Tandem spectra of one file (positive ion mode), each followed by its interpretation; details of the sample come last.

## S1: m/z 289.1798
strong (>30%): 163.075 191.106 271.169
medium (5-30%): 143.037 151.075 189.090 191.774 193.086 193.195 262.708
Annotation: Composition C18H25O3+; not identified further. RT 8.2 min.
Peaks:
  151.075 C9H11O2+
  163.075 C10H11O2+
  189.090 C12H13O2+
  191.106 C12H15O2+ (loss of C6H10O)
  193.086 C11H13O3+ (loss of C7H12)
  271.169 C18H23O2+ (loss of H2O)

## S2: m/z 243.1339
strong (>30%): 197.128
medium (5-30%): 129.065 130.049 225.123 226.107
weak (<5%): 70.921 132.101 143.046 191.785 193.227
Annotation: Likely formula C11H18N2O4 ([M+H]+, ion C11H19N2O4+). RT 5.0 min.
Peaks:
  129.065 C5H9N2O2+
  130.049 C5H8NO3+
  132.101 C6H14NO2+
  197.128 C10H17N2O2+ (loss of CH2O2)
  225.123 C11H17N2O3+ (loss of H2O)
  226.107 C11H16NO4+ (loss of NH3)

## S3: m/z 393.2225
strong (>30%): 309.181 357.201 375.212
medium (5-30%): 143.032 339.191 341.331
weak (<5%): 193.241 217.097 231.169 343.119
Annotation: Likely formula C17H32N2O8 ([M+H]+, ion C17H33N2O8+). RT 4.1 min.
Peaks:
  309.181 C16H25N2O4+ (loss of CH8O4)
  339.191 C17H27N2O5+ (loss of 3 H2O)
  357.201 C17H29N2O6+ (loss of 2 H2O)
  375.212 C17H31N2O7+ (loss of H2O)

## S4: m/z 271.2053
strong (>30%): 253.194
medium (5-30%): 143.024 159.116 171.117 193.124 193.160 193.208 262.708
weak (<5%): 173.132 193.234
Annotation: Composition C19H27O+; not identified further. RT 7.4 min.
Peaks:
  159.116 C12H15+
  171.117 C13H15+
  173.132 C13H17+ (loss of C6H10O)
  253.194 C19H25+ (loss of H2O)
Structure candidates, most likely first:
  CC1=CC2=CCC3C(CCC4(C)C(=O)CCC34)C2CC1 as [M+H]+: 11%
  Androsta-3,5-dien-17-one, CC12CCC3C(CC=C4C=CCCC43C)C1CCC2=O as [M+H]+: 7%
  3beta-Hydroxy-5-androsten-16-one, CC12CCC3C(CC=C4CC(O)CCC43C)C1CC(=O)C2 as [M+H-H2O]+: 7%
  Dehydroepiandrosterone, CC12CCC3C(CC=C4CC(O)CCC43C)C1CCC2=O as [M+H-H2O]+: 4%
  other: 71%

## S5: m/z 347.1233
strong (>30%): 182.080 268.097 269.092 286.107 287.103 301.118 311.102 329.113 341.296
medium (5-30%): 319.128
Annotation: Likely formula C17H18N2O6 ([M+H]+, ion C17H19N2O6+). RT 5.0 min.
Peaks:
  182.080 C9H12NO3+
  268.097 C16H14NO3+ (loss of CH5NO3)
  269.092 C15H13N2O3+ (loss of C2H6O3)
  286.107 C16H16NO4+ (loss of CH3NO2)
  287.103 C15H15N2O4+ (loss of C2H4O2)
  301.118 C16H17N2O4+ (loss of CH2O2)
  311.102 C17H15N2O4+ (loss of 2 H2O)
  319.128 C16H19N2O5+ (loss of CO)
  329.113 C17H17N2O5+ (loss of H2O)

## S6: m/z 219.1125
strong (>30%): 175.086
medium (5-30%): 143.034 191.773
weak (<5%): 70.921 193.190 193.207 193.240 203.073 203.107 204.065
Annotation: Likely formula C12H14N2O2 ([M+H]+, ion C12H15N2O2+). RT 4.9 min.
Peaks:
  175.086 C10H11N2O+ (loss of C2H4O)
Structure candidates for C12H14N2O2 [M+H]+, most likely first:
  Quazodine, CCc1ncnc2cc(OC)c(OC)cc12: 13%
  other: 87%

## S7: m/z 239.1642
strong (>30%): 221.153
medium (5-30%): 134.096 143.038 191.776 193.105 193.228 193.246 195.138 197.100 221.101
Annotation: Composition C14H23O3+; not identified further. RT 6.0 min.
Peaks:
  195.138 C12H19O2+ (loss of C2H4O)
  221.153 C14H21O2+ (loss of H2O)
Structure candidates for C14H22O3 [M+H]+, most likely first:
  Oxyphyllenodiol a, CC(C)C1CCC(=O)C2=C1C(O)C(C)(O)CC2: 11%
  11-(3-oxocyclopropen-1-yl)undecanoic acid, O=C(O)CCCCCCCCCCc1cc1=O: 3%
  CC(C)C1CC23OC1(O)CC(=O)C2CCC3C: 3%
  other: 83%

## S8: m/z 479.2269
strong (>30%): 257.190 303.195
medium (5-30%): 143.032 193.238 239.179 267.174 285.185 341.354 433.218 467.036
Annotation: Composition C25H35O9+; not identified further. RT 6.9 min.
Peaks:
  239.179 C18H23+
  257.190 C18H25O+
  267.174 C19H23O+
  285.185 C19H25O2+
  303.195 C19H27O3+
Structure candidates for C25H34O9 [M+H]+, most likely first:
  4-Hadg, CC12CCC3C(CCC4=C(OC5OC(C(=O)O)C(O)C(O)C5O)C(=O)CCC43C)C1CCC2=O: 20%
  other: 80%

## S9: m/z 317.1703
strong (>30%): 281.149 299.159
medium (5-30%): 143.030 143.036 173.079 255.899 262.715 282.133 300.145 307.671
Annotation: Likely formula C14H24N2O6 ([M+H]+, ion C14H25N2O6+). RT 5.1 min.
Peaks:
  281.149 C14H21N2O4+ (loss of 2 H2O)
  282.133 C14H20NO5+ (loss of H2O + NH3)
  299.159 C14H23N2O5+ (loss of H2O)

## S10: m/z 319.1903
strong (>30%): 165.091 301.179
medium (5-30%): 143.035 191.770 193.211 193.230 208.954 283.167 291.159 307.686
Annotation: Composition C19H27O4+; not identified further. RT 9.4 min.
Peaks:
  165.091 C10H13O2+
  291.159 C17H23O4+ (loss of C2H4)
  301.179 C19H25O3+ (loss of H2O)

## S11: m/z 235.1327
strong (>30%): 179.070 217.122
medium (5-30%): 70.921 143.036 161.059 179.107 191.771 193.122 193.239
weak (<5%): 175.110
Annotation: Composition C14H19O3+; not identified further. RT 9.9 min.
Peaks:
  161.059 C10H9O2+ (loss of C4H10O)
  179.070 C10H11O3+ (loss of C4H8)
  179.107 C11H15O2+ (loss of C3H4O)
  193.122 C12H17O2+ (loss of C2H2O)
  217.122 C14H17O2+ (loss of H2O)

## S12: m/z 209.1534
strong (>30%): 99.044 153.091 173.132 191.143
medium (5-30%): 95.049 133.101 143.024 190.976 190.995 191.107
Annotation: Composition C13H21O2+; not identified further. RT 5.5 min.
Peaks:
  95.049 C6H7O+
  99.044 C5H7O2+
  133.101 C10H13+ (loss of C3H8O2)
  153.091 C9H13O2+ (loss of C4H8)
  173.132 C13H17+ (loss of 2 H2O)
  191.143 C13H19O+ (loss of H2O)
Structure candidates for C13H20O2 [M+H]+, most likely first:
  CC1CC=C2C(C)(C)CC(=O)CC2(C)O1: 11%
  Theaspirone, CC1=CC(=O)CC(C)(C)C12CCC(C)O2: 3%
  other: 86%

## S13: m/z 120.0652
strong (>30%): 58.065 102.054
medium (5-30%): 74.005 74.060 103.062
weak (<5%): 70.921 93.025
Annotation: Composition C4H10NO3+; not identified further. Likely class: Carboxylic acids and derivatives. RT 1.0 min.
Peaks:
  58.065 C3H8N+ (loss of CH2O3)
  74.060 C3H8NO+ (loss of CH2O2)
  102.054 C4H8NO2+ (loss of H2O)
Structure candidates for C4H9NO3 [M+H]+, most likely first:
  2-hydroxy-N,N-dimethyl-2-oxoethanamine oxide, C[N+](C)([O-])CC(=O)O (in silico): 7%
  2-[hydroxy(methyl)amino]propanoic acid, CC(C(=O)O)N(C)O (in silico): 4%
  other: 89%

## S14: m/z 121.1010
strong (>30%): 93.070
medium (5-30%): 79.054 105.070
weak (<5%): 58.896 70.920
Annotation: Composition C9H13+; not identified further. RT 6.2 min.
Peaks:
  79.054 C6H7+ (loss of C3H6)
  93.070 C7H9+ (loss of C2H4)
  105.070 C8H9+ (loss of CH4)

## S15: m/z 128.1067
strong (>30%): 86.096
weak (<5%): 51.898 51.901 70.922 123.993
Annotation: Likely formula C7H13NO ([M+H]+, ion C7H14NO+). RT 5.3 min.
Peaks:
  86.096 C5H12N+ (loss of C2H2O)
Structure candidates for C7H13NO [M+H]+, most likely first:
  1-acetylpiperidine, CC(=O)N1CCCCC1: 34%
  other: 66%

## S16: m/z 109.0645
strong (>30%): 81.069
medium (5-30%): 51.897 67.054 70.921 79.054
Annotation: Composition C7H9O+; not identified further. RT 4.2 min.
Peaks:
  67.054 C5H7+ (loss of C2H2O)
  79.054 C6H7+ (loss of CH2O)
  81.069 C6H9+ (loss of CO)

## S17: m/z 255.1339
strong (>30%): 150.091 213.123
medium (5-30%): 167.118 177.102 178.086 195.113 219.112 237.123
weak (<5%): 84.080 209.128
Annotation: Likely formula C12H18N2O4 ([M+H]+, ion C12H19N2O4+). RT 3.0 min.
Peaks:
  150.091 C9H12NO+
  167.118 C9H15N2O+ (loss of C3H4O3)
  177.102 C10H13N2O+ (loss of C2H6O3)
  178.086 C10H12NO2+ (loss of C2H7NO2)
  195.113 C10H15N2O2+ (loss of C2H4O2)
  213.123 C10H17N2O3+ (loss of C2H2O)
  219.112 C12H15N2O2+ (loss of 2 H2O)
  237.123 C12H17N2O3+ (loss of H2O)
Structure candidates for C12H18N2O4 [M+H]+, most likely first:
  2-acetamido-6-(5-oxo-2H-pyrrol-1-yl)hexanoic acid, CC(=O)NC(CCCCN1CC=CC1=O)C(=O)O: 10%
  CC#CC(=O)NCCCCC(NC(C)=O)C(=O)O (in silico): 6%
  other: 84%

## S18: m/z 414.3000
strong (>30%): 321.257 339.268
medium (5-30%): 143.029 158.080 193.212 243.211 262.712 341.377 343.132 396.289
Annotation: Composition C26H40NO3+; not identified further. Likely class: Steroids and steroid derivatives. RT 8.6 min.
Peaks:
  158.080 C7H12NO3+
  321.257 C24H33+ (loss of C2H7NO3)
  339.268 C24H35O+ (loss of C2H5NO2)
  396.289 C26H38NO2+ (loss of H2O)

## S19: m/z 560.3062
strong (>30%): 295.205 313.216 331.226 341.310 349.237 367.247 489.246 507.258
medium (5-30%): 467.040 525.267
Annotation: Likely formula C27H42O11 ([M+NH4]+, ion C27H46NO11+). RT 6.8 min.
Peaks:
  295.205 C21H27O+
  331.226 C21H31O3+
  349.237 C21H33O4+
  367.247 C21H35O5+
  489.246 C27H37O8+ (loss of H9NO3)
  507.258 C27H39O9+ (loss of 2 H2O + NH3)
  525.267 C27H41O10+ (loss of H2O + NH3)
Structure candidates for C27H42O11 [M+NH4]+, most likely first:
  Cortolone-3-glucuronide, CC12CC(OC3OC(C(=O)O)C(O)C(O)C3O)CCC1CCC1C2C(=O)CC2(C)C1CCC2(O)C(O)CO: 27%
  CC12CCC(O)CC1CCC1C2C(O)CC2(C)C1CCC2(O)C(=O)COC1OC(C(=O)O)C(O)C(O)C1O: 12%
  CC12CCC(OC3OC(C(=O)O)C(O)C(O)C3O)CC1CCC1C2C(=O)CC2(C)C1CCC2(O)C(O)CO: 10%
  CC12CC(=O)C(OC3OC(C(=O)O)C(O)C(O)C3O)CC1CCC1C2C(O)CC2(C)C1CCC2(O)CCO: 3%
  other: 48%

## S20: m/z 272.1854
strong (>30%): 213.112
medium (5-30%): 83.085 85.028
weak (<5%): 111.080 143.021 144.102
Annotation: Composition C14H26NO4+; not identified further. Likely class: Fatty Acyls. RT 5.6 min.
Peaks:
  83.085 C6H11+
  85.028 C4H5O2+
  111.080 C7H11O+
  213.112 C11H17O4+ (loss of C3H9N)

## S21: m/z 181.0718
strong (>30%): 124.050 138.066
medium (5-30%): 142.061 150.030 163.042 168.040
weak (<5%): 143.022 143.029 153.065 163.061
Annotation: Likely formula C7H8N4O2 ([M+H]+, ion C7H9N4O2+). RT 1.0 min.
Peaks:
  124.050 C5H6N3O+ (loss of C2H3NO)
  138.066 C6H8N3O+ (loss of HNCO)
  142.061 C5H8N3O2+ (loss of C2HN)
  150.030 C6H4N3O2+ (loss of CH5N)
  163.061 C7H7N4O+ (loss of H2O)
Structure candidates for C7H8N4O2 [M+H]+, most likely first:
  1-methyl-8-methylidene-7,9-dihydro-3H-purine-2,6-dione, C=C1Nc2[nH]c(=O)n(C)c(=O)c2N1: 8%
  Paraxanthine, Cn1c(O)nc2ncn(C)c2c1=O: 7%
  1,9-dimethyl-3H-purine-2,6-dione, Cn1c(=O)[nH]c2c(ncn2C)c1=O: 5%
  1-methyl-4a,8a-dihydropteridine-2,4-dione, CN1C(=O)NC(=O)C2N=CC=NC21: 5%
  other: 75%

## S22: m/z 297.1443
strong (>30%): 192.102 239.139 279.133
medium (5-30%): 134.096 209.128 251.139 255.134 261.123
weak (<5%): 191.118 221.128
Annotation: Likely formula C14H20N2O5 ([M+H]+, ion C14H21N2O5+). RT 5.6 min.
Peaks:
  134.096 C9H12N+
  192.102 C11H14NO2+
  209.128 C11H17N2O2+ (loss of C3H4O3)
  221.128 C12H17N2O2+ (loss of C2H4O3)
  239.139 C12H19N2O3+ (loss of C2H2O2)
  251.139 C13H19N2O3+ (loss of CH2O2)
  255.134 C12H19N2O4+ (loss of C2H2O)
  261.123 C14H17N2O3+ (loss of 2 H2O)
  279.133 C14H19N2O4+ (loss of H2O)

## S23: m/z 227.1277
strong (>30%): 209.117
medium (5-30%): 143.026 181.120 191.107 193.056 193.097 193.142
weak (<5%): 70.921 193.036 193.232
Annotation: Likely formula C12H18O4 ([M+H]+, ion C12H19O4+). RT 7.1 min.
Peaks:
  191.107 C12H15O2+ (loss of 2 H2O)
  209.117 C12H17O3+ (loss of H2O)

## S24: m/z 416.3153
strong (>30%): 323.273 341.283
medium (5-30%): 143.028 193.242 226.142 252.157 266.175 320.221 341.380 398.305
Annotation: Composition C26H42NO3+; not identified further. Likely class: Steroids and steroid derivatives. RT 9.4 min.
Peaks:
  266.175 C15H24NO3+
  320.221 C19H30NO3+ (loss of C7H12)
  323.273 C24H35+ (loss of C2H7NO3)
  341.283 C24H37O+ (loss of C2H5NO2)
  398.305 C26H40NO2+ (loss of H2O)

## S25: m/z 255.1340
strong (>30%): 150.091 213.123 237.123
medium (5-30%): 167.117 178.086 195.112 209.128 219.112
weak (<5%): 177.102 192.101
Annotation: Likely formula C12H18N2O4 ([M+H]+, ion C12H19N2O4+). Likely class: Carboxylic acids and derivatives. RT 5.4 min.
Peaks:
  150.091 C9H12NO+
  167.117 C9H15N2O+ (loss of C3H4O3)
  177.102 C10H13N2O+ (loss of C2H6O3)
  178.086 C10H12NO2+ (loss of C2H7NO2)
  192.101 C11H14NO2+ (loss of CH5NO2)
  195.112 C10H15N2O2+ (loss of C2H4O2)
  209.128 C11H17N2O2+ (loss of CH2O2)
  213.123 C10H17N2O3+ (loss of C2H2O)
  219.112 C12H15N2O2+ (loss of 2 H2O)
  237.123 C12H17N2O3+ (loss of H2O)
Structure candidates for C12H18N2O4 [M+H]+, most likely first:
  2-acetamido-6-(5-oxo-2H-pyrrol-1-yl)hexanoic acid, CC(=O)NC(CCCCN1CC=CC1=O)C(=O)O: 10%
  CC#CC(=O)NCCCCC(NC(C)=O)C(=O)O (in silico): 6%
  other: 84%

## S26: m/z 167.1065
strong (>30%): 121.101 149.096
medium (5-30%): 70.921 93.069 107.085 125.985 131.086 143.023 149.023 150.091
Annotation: Likely formula C10H14O2 ([M+H]+, ion C10H15O2+). RT 5.5 min.
Peaks:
  107.085 C8H11+ (loss of C2H4O2)
  121.101 C9H13+ (loss of CH2O2)
  131.086 C10H11+ (loss of 2 H2O)
  149.096 C10H13O+ (loss of H2O)

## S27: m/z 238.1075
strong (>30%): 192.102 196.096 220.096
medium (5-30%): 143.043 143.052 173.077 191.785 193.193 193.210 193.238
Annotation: Composition C12H16NO4+; not identified further. RT 6.0 min.
Peaks:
  192.102 C11H14NO2+ (loss of CH2O2)
  196.096 C10H14NO3+ (loss of C2H2O)
  220.096 C12H14NO3+ (loss of H2O)

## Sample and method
Source: Homo sapiens
MS platform: LTQ Orbitrap
Method: positive ionization, DDA, LTQ Orbitrap
Treatment: blueberry (Vaccinium corymbosum) supplement
Time: 360 min
Material: urine
Project: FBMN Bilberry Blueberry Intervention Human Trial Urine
Keywords: Metabolomics, Clinical trial, Human Urine, High Resolution LC-MS
Accession: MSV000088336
